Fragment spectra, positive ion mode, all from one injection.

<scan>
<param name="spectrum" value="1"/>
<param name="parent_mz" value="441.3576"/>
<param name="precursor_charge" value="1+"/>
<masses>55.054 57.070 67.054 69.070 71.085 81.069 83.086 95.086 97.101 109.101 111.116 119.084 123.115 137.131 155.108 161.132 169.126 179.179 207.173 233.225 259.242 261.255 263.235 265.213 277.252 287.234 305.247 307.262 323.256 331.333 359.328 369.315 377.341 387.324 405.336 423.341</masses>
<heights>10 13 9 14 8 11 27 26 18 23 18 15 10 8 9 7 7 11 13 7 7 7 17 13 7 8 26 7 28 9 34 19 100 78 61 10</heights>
<ion>"C4H7+" "C4H9+" "C5H7+" "C5H9+" "C5H11+" "C6H9+" "C6H11+" "C7H11+" "C7H13+" "C8H13+" "C8H15+" "C9H11+" "" "" "" "C12H17+" "" "C13H23+" "" "C17H29+" "" "" "C18H31O+ (loss of C8H18O4)" "" "C19H33O+ (loss of C7H16O4)" "" "" "C20H35O2+ (loss of C6H14O3)" "" "" "" "C26H41O+ (loss of H8O4)" "C25H45O2+ (loss of CH2O2 + H2O)" "C26H43O2+ (loss of 3 H2O)" "C26H45O3+ (loss of 2 H2O)" ""</ion>
</scan>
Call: Likely formula C26H48O5 ([M+H]+, ion C26H49O5+). Class: Fatty Acyls.

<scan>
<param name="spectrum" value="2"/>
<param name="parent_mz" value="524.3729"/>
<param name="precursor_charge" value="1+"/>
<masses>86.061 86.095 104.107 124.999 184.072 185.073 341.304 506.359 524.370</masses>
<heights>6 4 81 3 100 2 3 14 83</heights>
<ion>"C4H8NO+" "C5H12N+" "C5H14NO+" "" "C5H15NO4P+" "" "" "C26H53NO6P+ (loss of H2O)" "C26H55NO7P+ (precursor)"</ion>
</scan>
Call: LPC 18:0, C26H54NO7P, [M+H]+; lysophosphatidylcholine by its class-specific fragments. Branching and the place of the chain on the backbone are not determined.

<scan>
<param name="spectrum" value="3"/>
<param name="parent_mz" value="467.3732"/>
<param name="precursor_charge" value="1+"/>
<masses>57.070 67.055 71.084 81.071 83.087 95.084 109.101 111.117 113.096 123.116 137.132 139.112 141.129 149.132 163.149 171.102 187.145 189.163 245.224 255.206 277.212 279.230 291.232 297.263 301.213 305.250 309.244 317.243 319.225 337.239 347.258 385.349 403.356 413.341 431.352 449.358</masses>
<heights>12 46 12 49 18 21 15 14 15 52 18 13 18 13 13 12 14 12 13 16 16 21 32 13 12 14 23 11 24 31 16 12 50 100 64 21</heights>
<ion>"C4H9+" "" "C5H11+" "C6H9+" "" "C7H11+" "C8H13+" "C8H15+" "C7H13O+" "C9H15+" "C10H17+" "C9H15O+" "" "C11H17+" "" "C9H15O3+" "" "C14H21+" "" "" "" "C18H31O2+ (loss of C10H20O3)" "C19H31O2+ (loss of C9H20O3)" "" "" "" "" "" "" "" "" "" "C27H47O2+ (loss of CH2O2 + H2O)" "C28H45O2+ (loss of 3 H2O)" "C28H47O3+ (loss of 2 H2O)" ""</ion>
</scan>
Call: Ion formula C28H51O5+; adduct and structure open.
Candidates for C28H50O5 [M+H]+, with the chance of each: CC(C)C(C)CCC(C)C1CC(O)C2C3C(O)C(O)C4(O)CC(O)CCC4(C)C3CCC12C 0.10 | 3-(11,11-dicyclohexylundecyl)-3-hydroxypentanedioic acid, O=C(O)CC(O)(CCCCCCCCCCC(C1CCCCC1)C1CCCCC1)CC(=O)O 0.07 | CC(C)C(C)CCC(C)C1CCC2C3CC(O)C4(O)CC(O)CC(O)C4(C)C3C(O)CC12C 0.03 | something else 0.80

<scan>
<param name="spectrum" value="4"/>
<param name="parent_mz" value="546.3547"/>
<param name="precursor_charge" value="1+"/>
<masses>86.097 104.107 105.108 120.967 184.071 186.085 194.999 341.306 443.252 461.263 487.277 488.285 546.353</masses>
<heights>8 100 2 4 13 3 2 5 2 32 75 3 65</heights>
<ion>"C5H12N+" "C5H14NO+" "" "" "" "" "" "" "" "" "C23H45NaO7P+ (loss of C3H9N)" "" "C26H54NNaO7P+ (precursor)"</ion>
</scan>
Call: Tentative: LPC 18:0 (C26H54NO7P, [M+Na]+). Compound class: lysophosphatidylcholine.

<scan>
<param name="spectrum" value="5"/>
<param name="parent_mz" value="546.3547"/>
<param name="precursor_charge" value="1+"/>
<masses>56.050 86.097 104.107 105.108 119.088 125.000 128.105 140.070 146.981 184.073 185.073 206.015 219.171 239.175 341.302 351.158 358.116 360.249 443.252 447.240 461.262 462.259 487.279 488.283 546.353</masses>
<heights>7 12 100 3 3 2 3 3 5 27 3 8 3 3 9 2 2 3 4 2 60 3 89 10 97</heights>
<ion>"" "C5H12N+" "C5H14NO+" "" "" "" "" "" "C2H5NaO4P+" "" "" "" "" "" "" "" "" "" "" "" "" "" "C23H45NaO7P+ (loss of C3H9N)" "" "C26H54NNaO7P+ (precursor)"</ion>
</scan>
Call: Level 3: C26H54NO7P | [M+Na]+ | LPC 18:0 or isomer. Branching and the place of the chain on the backbone are not determined. Belongs to lysophosphatidylcholine.

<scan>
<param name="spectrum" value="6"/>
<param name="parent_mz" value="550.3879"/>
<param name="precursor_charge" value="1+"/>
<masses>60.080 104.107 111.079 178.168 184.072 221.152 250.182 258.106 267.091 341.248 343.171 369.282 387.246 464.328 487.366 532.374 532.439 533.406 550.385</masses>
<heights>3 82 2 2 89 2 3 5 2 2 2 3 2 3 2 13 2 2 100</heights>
<ion>"" "C5H14NO+" "" "" "C5H15NO4P+" "" "" "" "" "" "" "" "" "" "" "C28H55NO6P+ (loss of H2O)" "" "" "C28H57NO7P+ (precursor)"</ion>
</scan>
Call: [M+H]+ of LPC 20:1, C28H56NO7P (rule-based lipid annotation).

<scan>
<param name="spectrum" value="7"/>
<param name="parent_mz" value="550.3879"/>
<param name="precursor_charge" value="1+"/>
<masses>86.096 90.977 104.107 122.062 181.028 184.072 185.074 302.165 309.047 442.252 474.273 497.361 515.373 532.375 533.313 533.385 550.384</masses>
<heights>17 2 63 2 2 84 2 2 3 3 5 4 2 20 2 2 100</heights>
<ion>"C5H12N+" "" "C5H14NO+" "" "" "C5H15NO4P+" "" "" "" "" "" "" "" "C28H55NO6P+ (loss of H2O)" "" "" "C28H57NO7P+ (precursor)"</ion>
</scan>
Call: Level 3: LPC 20:1 | C28H56NO7P | [M+H]+.

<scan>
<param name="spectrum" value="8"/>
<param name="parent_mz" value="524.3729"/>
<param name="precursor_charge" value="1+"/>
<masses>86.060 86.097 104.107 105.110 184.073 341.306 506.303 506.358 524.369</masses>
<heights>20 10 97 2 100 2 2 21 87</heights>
<ion>"C4H8NO+" "C5H12N+" "C5H14NO+" "" "C5H15NO4P+" "" "" "C26H53NO6P+ (loss of H2O)" "C26H55NO7P+ (precursor)"</ion>
</scan>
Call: Level 3: LPC 18:0 | C26H54NO7P | [M+H]+.

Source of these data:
Species: Homo sapiens
Acquired on: 6545 Q-TOF LC/MS
Study: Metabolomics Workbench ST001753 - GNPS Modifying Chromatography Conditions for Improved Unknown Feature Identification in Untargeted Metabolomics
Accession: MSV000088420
